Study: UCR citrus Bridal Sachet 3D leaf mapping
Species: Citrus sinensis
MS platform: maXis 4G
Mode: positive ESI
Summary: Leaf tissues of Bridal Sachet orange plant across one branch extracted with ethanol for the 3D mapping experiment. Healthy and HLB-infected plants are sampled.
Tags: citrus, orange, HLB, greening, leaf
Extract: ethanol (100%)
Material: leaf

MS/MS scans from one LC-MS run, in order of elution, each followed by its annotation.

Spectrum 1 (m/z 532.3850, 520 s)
532.385;100 [C28H54NO8+ precursor]  517.375;10  516.359;18  515.432;3  515.358;70 [C28H51O8+ (loss of NH3)]  404.231;18  403.231;28 [C20H35O8+ (loss of C8H19N)]  394.703;4
322.244;3  321.242;4  315.177;4 [C16H27O6+]  278.221;5  277.217;19 [C18H29O2+]  234.195;11  233.189;29 [C16H25O+]  227.034;3
209.119;5  177.112;7  165.091;11 [C10H13O2+]  133.088;18  121.063;15 [C8H9O+]  89.060;22
Best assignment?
Composition C28H54NO8+; not identified further. Likely class: Benzene and substituted derivatives.

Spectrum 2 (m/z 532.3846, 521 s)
532.385;100 [C28H54NO8+ precursor]  516.367;26  515.360;53 [C28H51O8+ (loss of NH3)]  404.242;5  403.231;17 [C20H35O8+ (loss of C8H19N)]  321.227;3 [C16H33O6+]  278.219;4  277.214;9 [C18H29O2+]
233.191;23 [C16H25O+]  209.118;9 [C12H17O3+]  177.112;8  175.094;4 [C8H15O4+]  165.092;6 [C10H13O2+]  149.095;3 [C10H13O+]  147.082;4  135.085;3
134.091;3  133.087;17  131.070;5 [C6H11O3+]  122.069;3  121.066;12  89.060;20
Best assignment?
Composition C28H54NO8+; not identified further.

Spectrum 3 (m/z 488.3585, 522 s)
488.359;71 [C26H50NO7+ precursor]  473.347;4  472.329;24 [C25H46NO7+ (loss of CH4)]  471.329;100 [C26H47O7+ (loss of NH3)]  407.208;4  360.212;5  359.204;22 [C18H31O7+ (loss of C8H19N)]  321.242;5
283.196;4  277.219;8  247.201;3  243.159;4 [C13H23O4+]  233.187;10 [C16H25O+]  221.132;6 [C17H17+]  199.125;5  177.115;4
165.087;7  134.088;8  133.087;8  122.065;3  121.064;23 [C8H9O+]  89.060;5
Best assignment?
Composition C26H50NO7+; not identified further.

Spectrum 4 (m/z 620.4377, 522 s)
620.438;100 [C32H62NO10+ precursor]  604.409;13 [C31H58NO10+ (loss of CH4)]  603.412;24 [C32H59O10+ (loss of NH3)]  491.278;4  365.266;1  345.250;2  278.214;2  277.216;8 [C18H29O2+]
265.161;1 [C12H25O6+]  234.191;5  233.191;11 [C16H25O+]  215.088;2  179.134;2  177.111;5 [C8H17O4+]  165.094;3  163.106;1
135.119;2  134.091;1  133.085;13 [C6H13O3+]  121.065;4 [C8H9O+]  90.065;2  89.060;7 [C4H9O2+]
Identity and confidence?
Composition C32H62NO10+; not identified further.

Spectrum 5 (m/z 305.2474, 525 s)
305.247;100 [C20H33O2+ precursor]  263.194;6  259.199;9  258.745;5  249.180;6  241.194;8 [C18H25+ (loss of C2H8O2)]  175.143;9  163.138;8
163.114;8  149.130;17  135.116;27 [C10H15+ (loss of C10H18O2)]  135.089;6  133.101;12 [C10H13+ (loss of C10H20O2)]  121.102;22 [C9H13+ (loss of C11H20O2)]  119.086;11 [C9H11+ (loss of C11H22O2)]  109.101;23 [C8H13+ (loss of C12H20O2)]
107.087;11  95.086;13 [C7H11+]  93.069;9 [C7H9+]  93.056;8  81.071;8 [C6H9+]  79.055;10 [C6H7+]
Best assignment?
Composition C20H33O2+; not identified further.

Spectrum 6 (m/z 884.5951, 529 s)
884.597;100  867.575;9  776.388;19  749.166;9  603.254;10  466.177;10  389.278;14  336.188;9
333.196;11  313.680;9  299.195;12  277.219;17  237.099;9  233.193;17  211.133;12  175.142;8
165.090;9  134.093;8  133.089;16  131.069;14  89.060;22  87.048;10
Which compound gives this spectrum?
Unknown.

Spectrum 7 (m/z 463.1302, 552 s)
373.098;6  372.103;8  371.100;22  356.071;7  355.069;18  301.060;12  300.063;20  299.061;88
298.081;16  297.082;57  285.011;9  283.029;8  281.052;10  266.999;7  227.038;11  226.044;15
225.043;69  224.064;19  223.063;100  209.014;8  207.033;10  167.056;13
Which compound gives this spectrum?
Composition C23H22F3N2O3S+; not identified further.

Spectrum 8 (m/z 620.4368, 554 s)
620.437;100 [C32H62NO10+ precursor]  605.415;2  604.412;8  603.411;25 [C32H59O10+ (loss of NH3)]  492.297;3  491.291;2  321.245;2  309.187;2 [C14H29O7+]
278.219;2  277.215;4 [C18H29O2+]  265.166;2  259.205;1 [C18H27O+]  234.193;2  233.190;9 [C16H25O+]  221.138;2 [C10H21O5+]  177.113;3 [C8H17O4+]
165.093;3  159.116;1 [C12H15+]  133.088;7  131.068;2 [C6H11O3+]  121.066;4  89.062;2
Annotation?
Composition C32H62NO10+; not identified further. Likely class: Benzene and substituted derivatives.

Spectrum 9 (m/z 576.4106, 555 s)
576.412;100 [C30H58NO9+ precursor]  561.387;5  560.387;16  559.446;3  559.384;33 [C30H55O9+ (loss of NH3)]  448.264;4  447.263;6  321.240;5
278.218;6  277.220;13  234.191;4  233.192;10  231.175;3 [C16H23O+]  222.147;3 [C13H20NO2+]  221.142;3  217.162;3
177.115;6  165.089;7  147.082;6  133.088;8  121.062;6  89.059;14 [C4H9O2+]
What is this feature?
Composition C30H58NO9+; not identified further.

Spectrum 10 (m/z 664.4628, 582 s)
664.462;100 [C34H66NO11+ precursor]  649.449;3  648.441;11  647.434;20 [C34H63O11+ (loss of NH3)]  536.304;1 [C25H46NO11+ (loss of C9H20)]  535.298;2  321.245;2  303.233;2 [C20H31O2+]
278.223;3  277.215;9 [C18H29O2+]  265.160;1 [C19H21O+]  259.212;1  234.193;2  233.189;6 [C16H25O+]  177.115;4  175.095;1 [C8H15O4+]
165.093;3  147.080;2 [C10H11O+]  133.087;12 [C6H13O3+]  121.063;3 [C8H9O+]  89.062;3  87.044;2 [C4H7O2+]
Identity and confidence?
Composition C34H66NO11+; not identified further. Likely class: Benzene and substituted derivatives.

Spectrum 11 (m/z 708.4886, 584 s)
708.487;100  706.483;2  693.465;3  692.461;7 [C35H66NO12+ (loss of CH4)]  691.465;23 [C36H67O12+ (loss of NH3)]  673.491;2  559.367;2 [C26H55O12+ (loss of C10H15N)]  359.206;3 [C18H31O7+]
347.174;2  278.217;3  277.216;13 [C18H29O2+]  265.156;2 [C19H21O+]  234.189;3  233.191;15 [C16H25O+]  221.140;2  209.116;2 [C12H17O3+]
177.111;3 [C8H17O4+]  165.091;2 [C10H13O2+]  147.079;4 [C10H11O+]  133.086;13 [C6H13O3+]  121.062;4  89.059;7 [C4H9O2+]
What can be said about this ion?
Composition C36H70NO12+; not identified further.

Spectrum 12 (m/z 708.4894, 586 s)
708.488;100 [C36H70NO12+ precursor]  692.458;11 [C35H66NO12+ (loss of CH4)]  691.459;20 [C36H67O12+ (loss of NH3)]  609.271;2  579.324;2  287.153;3  278.216;4  277.214;16 [C18H29O2+]
234.185;3 [C15H24NO+]  233.188;20 [C16H25O+]  221.136;2 [C10H21O5+]  209.116;2 [C12H17O3+]  177.112;6 [C8H17O4+]  165.094;4  163.108;3  150.065;6
149.099;3  147.075;4  134.086;2  133.086;10 [C6H13O3+]  121.067;5  89.060;6 [C4H9O2+]
Identity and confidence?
Composition C36H70NO12+; not identified further.

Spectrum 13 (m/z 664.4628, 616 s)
664.463;100 [C34H66NO11+ precursor]  649.465;2  648.439;7  647.430;19 [C34H63O11+ (loss of NH3)]  535.303;2  353.210;2 [C23H29O3+]  321.239;4 [C20H33O3+]  278.222;3
277.214;5 [C18H29O2+]  234.195;7  233.192;13  177.112;9 [C8H17O4+]  175.098;2  165.094;4  150.065;2  147.080;4 [C10H11O+]
134.089;2  133.087;8 [C6H13O3+]  121.066;3 [C8H9O+]  119.046;2  89.060;11 [C4H9O2+]  87.043;2 [C4H7O2+]
Best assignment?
C34H66NO11+; most likely C34H62O11 as [M+NH4]+. No structure assigned. Likely class: Benzene and substituted derivatives.
Possible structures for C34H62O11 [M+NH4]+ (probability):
Oxtoxynol-10, CC(C)(C)CC(C)(C)c1ccc(OCCOCCOCCOCCOCCOCCOCCOCCOCCOCCO)cc1: 57%
CCCCCCCCc1ccc(OCCOCCOCCOCCOCCOCCOCCOCCOCCOCCO)cc1: 6%
CCCCCC(C)(C)c1ccc(OCCOCCOCCOCCOCCOCCOCCOCCOCCOCCO)cc1: 4%
CC(C)(C)c1ccc(OCCOCCOCCOCCOCCOCCOCCOCCOCCOCCO)c(C(C)(C)C)c1: 3%
something else: 30%

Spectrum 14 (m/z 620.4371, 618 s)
620.437;100 [C32H62NO10+ precursor]  605.425;4  604.411;15  603.408;26 [C32H59O10+ (loss of NH3)]  575.098;3  561.127;2  560.132;3  559.128;2
492.294;3  491.286;3 [C24H43O10+ (loss of C8H19N)]  321.241;2 [C20H33O3+]  278.222;5  277.213;14 [C18H29O2+]  234.192;3  233.193;17  221.138;3 [C10H21O5+]
177.114;7  165.090;5 [C10H13O2+]  149.095;3 [C10H13O+]  133.087;10 [C6H13O3+]  121.065;7 [C8H9O+]  89.060;12 [C4H9O2+]
Best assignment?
Composition C32H62NO10+; not identified further. Likely class: Benzene and substituted derivatives.

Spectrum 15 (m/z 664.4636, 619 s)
664.462;100 [C34H66NO11+ precursor]  662.464;2  648.439;13  647.438;21 [C34H63O11+ (loss of NH3)]  535.333;2  331.178;2  278.218;2  277.216;15 [C18H29O2+]
265.169;2  234.194;2  233.190;25 [C16H25O+]  221.134;2  209.119;4  193.135;2  177.114;6  165.090;7 [C10H13O2+]
149.093;3  147.081;4 [C10H11O+]  133.085;13 [C6H13O3+]  121.062;3  89.060;6 [C4H9O2+]  87.045;2 [C4H7O2+]
Identity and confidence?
Composition C34H66NO11+; not identified further. Likely class: Benzene and substituted derivatives.

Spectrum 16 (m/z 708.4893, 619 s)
708.489;100 [C36H70NO12+ precursor]  693.475;4  692.467;10  691.461;15 [C36H67O12+ (loss of NH3)]  648.452;2  365.276;2  327.203;2  322.251;1 [C23H32N+]
287.141;1 [C21H19O+]  277.216;11 [C18H29O2+]  259.205;2 [C18H27O+]  234.194;3  233.188;15 [C16H25O+]  177.113;5 [C8H17O4+]  165.093;3  149.095;3 [C10H13O+]
147.078;3  135.113;1  133.088;11  121.064;3 [C8H9O+]  89.060;8 [C4H9O2+]  87.044;3 [C4H7O2+]
Annotation?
Composition C36H70NO12+; not identified further.

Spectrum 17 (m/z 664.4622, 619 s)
664.463;100  649.445;5  648.436;17 [C33H62NO11+ (loss of CH4)]  647.438;24 [C34H63O11+ (loss of NH3)]  536.321;1  297.165;1 [C23H21+]  278.217;2  277.216;15 [C18H29O2+]
243.127;2  234.197;5  233.189;19 [C16H25O+]  221.137;2 [C10H21O5+]  177.113;5  175.093;3  165.090;5 [C10H13O2+]  147.083;4
133.086;13 [C6H13O3+]  133.066;2 [C9H9O+]  131.069;2 [C6H11O3+]  121.062;3  119.084;2 [C9H11+]  89.060;9 [C4H9O2+]
Which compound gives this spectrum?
Composition C34H66NO11+; not identified further. Likely class: Benzene and substituted derivatives.

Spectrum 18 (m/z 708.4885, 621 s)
708.491;100 [C36H70NO12+ precursor]  692.461;8 [C35H66NO12+ (loss of CH4)]  691.464;12 [C36H67O12+ (loss of NH3)]  321.245;3  309.199;2  303.229;2 [C20H31O2+]  287.149;2 [C14H23O6+]  278.221;4
277.217;13 [C18H29O2+]  259.208;2  234.194;3  233.188;15 [C16H25O+]  221.135;3  209.112;2  177.120;3  165.090;3 [C10H13O2+]
149.093;2  147.079;3 [C10H11O+]  133.085;14 [C6H13O3+]  121.066;2 [C8H9O+]  89.060;15 [C4H9O2+]  87.045;4 [C4H7O2+]
What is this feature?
Composition C36H70NO12+; not identified further.

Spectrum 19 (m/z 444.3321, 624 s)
444.335;52 [C24H46NO6+ precursor]  429.308;8  428.302;28 [C23H42NO6+ (loss of CH4)]  427.304;100 [C24H43O6+ (loss of NH3)]  427.255;8  317.184;7  316.195;5  315.181;75 [C16H27O6+ (loss of C8H19N)]
298.173;4  277.217;10  234.190;4  233.190;15 [C16H25O+]  209.117;9 [C12H17O3+]  177.111;4  165.094;9  150.067;4
144.071;4  133.085;23  121.065;28 [C8H9O+]  115.036;4  93.074;7  89.060;18
What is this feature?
Composition C24H46NO6+; not identified further.

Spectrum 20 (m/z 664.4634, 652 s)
664.464;100 [C34H66NO11+ precursor]  649.449;2  648.440;13  647.436;17 [C34H63O11+ (loss of NH3)]  535.313;3 [C26H47O11+ (loss of C8H19N)]  278.219;4  277.217;16 [C18H29O2+]  259.205;2 [C18H27O+]
235.137;2  234.196;2  233.190;14 [C16H25O+]  209.112;1  177.114;6  167.104;2  165.093;4  163.115;2
149.096;2 [C10H13O+]  147.083;2  133.086;22 [C6H13O3+]  121.062;4  89.062;7  87.045;2
Best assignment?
Composition C34H66NO11+; not identified further. Likely class: Benzene and substituted derivatives.

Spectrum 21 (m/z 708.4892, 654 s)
708.490;100 [C36H70NO12+ precursor]  693.464;3  692.463;8  691.460;19 [C36H67O12+ (loss of NH3)]  479.246;2 [C22H39O11+]  278.222;2  277.220;10  265.169;2
235.195;1  234.195;7  233.190;16 [C16H25O+]  215.088;2  178.111;2  177.112;6 [C8H17O4+]  175.094;1 [C8H15O4+]  165.092;2 [C10H13O2+]
149.098;2  147.079;3 [C10H11O+]  133.085;11 [C6H13O3+]  121.064;4 [C8H9O+]  117.076;2  89.060;5 [C4H9O2+]
Best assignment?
C36H70NO12+; most likely C36H66O12 as [M+NH4]+. No structure assigned.
Possible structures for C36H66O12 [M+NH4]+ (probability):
Octoxynol-11, CC(C)(C)CC(C)(C)c1ccc(OCCOCCOCCOCCOCCOCCOCCOCCOCCOCCOCCO)cc1: 51%
CCCCCCCCc1ccc(OCCOCCOCCOCCOCCOCCOCCOCCOCCOCCOCCO)cc1: 11%
something else: 38%

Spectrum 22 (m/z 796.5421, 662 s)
796.543;100 [C40H78NO14+ precursor]  794.530;3  781.476;2  780.520;3  779.512;19 [C40H75O14+ (loss of NH3)]  625.403;2  375.201;3 [C18H31O8+]  331.173;2 [C16H27O7+]
287.145;2 [C14H23O6+]  278.223;2  277.238;2 [C15H33O4+]  277.211;5  233.188;8 [C16H25O+]  209.115;2 [C12H17O3+]  183.096;2  177.115;4
149.097;3 [C10H13O+]  133.087;8 [C6H13O3+]  121.069;4  90.062;2  89.060;4 [C4H9O2+]  87.045;6 [C4H7O2+]
Which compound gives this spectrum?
Composition C40H78NO14+; not identified further.

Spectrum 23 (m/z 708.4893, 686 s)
708.489;100 [C36H70NO12+ precursor]  693.465;1  692.469;11  691.461;14 [C36H67O12+ (loss of NH3)]  507.271;1  353.216;2 [C16H33O8+]  321.245;1  303.233;1 [C20H31O2+]
278.217;1  277.217;9 [C18H29O2+]  243.125;1  234.195;1  233.189;14 [C16H25O+]  209.116;1 [C12H17O3+]  193.117;2  177.112;4 [C8H17O4+]
165.095;3  147.077;3  133.087;11  121.064;2 [C8H9O+]  89.059;10 [C4H9O2+]  87.044;2 [C4H7O2+]
Which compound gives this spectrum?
Composition C36H70NO12+; not identified further.

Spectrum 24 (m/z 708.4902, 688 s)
708.489;100 [C36H70NO12+ precursor]  693.459;3  692.470;6  691.462;17 [C36H67O12+ (loss of NH3)]  409.292;2  391.191;2  309.188;2 [C14H29O7+]  277.215;16 [C18H29O2+]
259.205;2 [C18H27O+]  234.196;2  233.191;19 [C16H25O+]  221.136;2 [C10H21O5+]  177.113;6 [C8H17O4+]  165.091;8 [C10H13O2+]  163.114;2  147.080;4 [C10H11O+]
135.080;2 [C9H11O+]  134.086;2  133.085;13 [C6H13O3+]  121.064;5 [C8H9O+]  89.060;8 [C4H9O2+]  87.045;4 [C4H7O2+]
Annotation?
C36H70NO12+; most likely C36H66O12 as [M+NH4]+. No structure assigned.
Possible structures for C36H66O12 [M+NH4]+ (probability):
Octoxynol-11, CC(C)(C)CC(C)(C)c1ccc(OCCOCCOCCOCCOCCOCCOCCOCCOCCOCCOCCO)cc1: 51%
CCCCCCCCc1ccc(OCCOCCOCCOCCOCCOCCOCCOCCOCCOCCOCCO)cc1: 11%
something else: 38%

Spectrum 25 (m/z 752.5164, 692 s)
752.516;100 [C38H74NO13+ precursor]  736.488;5 [C37H70NO13+ (loss of CH4)]  735.495;12  361.239;3  321.241;2 [C20H33O3+]  277.213;15 [C18H29O2+]  259.209;3  234.203;2 [C12H28NO3+]
233.191;17 [C16H25O+]  209.120;2  199.093;2  177.113;5 [C8H17O4+]  175.095;2 [C8H15O4+]  165.093;4  149.099;2  147.080;4 [C10H11O+]
135.081;2 [C9H11O+]  133.085;11 [C6H13O3+]  121.063;5 [C8H9O+]  117.093;2  89.059;9 [C4H9O2+]  87.043;2 [C4H7O2+]
Which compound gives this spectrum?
Composition C38H74NO13+; not identified further.
